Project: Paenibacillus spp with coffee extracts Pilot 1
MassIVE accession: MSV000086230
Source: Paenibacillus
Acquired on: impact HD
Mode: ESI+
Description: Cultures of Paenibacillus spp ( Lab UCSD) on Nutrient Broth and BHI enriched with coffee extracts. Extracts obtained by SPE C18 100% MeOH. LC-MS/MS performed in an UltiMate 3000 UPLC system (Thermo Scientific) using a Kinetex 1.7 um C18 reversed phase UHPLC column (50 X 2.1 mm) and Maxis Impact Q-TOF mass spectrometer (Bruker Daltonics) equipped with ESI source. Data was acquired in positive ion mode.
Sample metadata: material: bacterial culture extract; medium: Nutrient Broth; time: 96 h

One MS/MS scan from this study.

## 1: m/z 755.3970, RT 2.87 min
70.0221 [0.071]
86.0570 [0.102]
120.0470 [0.035]
129.0702 [0.058]
155.0530 [0.066]
159.0633 [0.041]
167.0542 [0.079]
183.1239 [0.056] <C8H15N4O+>
184.0830 [0.134] <C6H10N5O2+>
195.0528 [0.052]
203.0437 [0.041]
211.1221 [0.036]
212.0809 [0.656]
213.0835 [0.082]
226.0979 [0.045]
229.1343 [1.000]
230.1372 [0.145]
244.1099 [0.059] <C10H15FN3O3+>
247.0925 [0.045]
309.1343 [0.055]
316.1359 [0.074]
325.1732 [0.046]
326.1601 [0.050] <C17H20N5O2+>
343.1857 [0.088]
401.1759 [0.079]
413.1971 [0.049]
423.2163 [0.044]
427.2486 [0.061]
428.2459 [0.035]
440.2435 [0.580]
441.2463 [0.174]
510.2141 [0.033]
527.2419 [0.067]
752.4289 [0.047]
753.4315 [0.043]
755.3989 [0.064] <precursor>

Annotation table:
1 (755.3970): Level 4: C40H48F2N10O3 | [M+H]+.
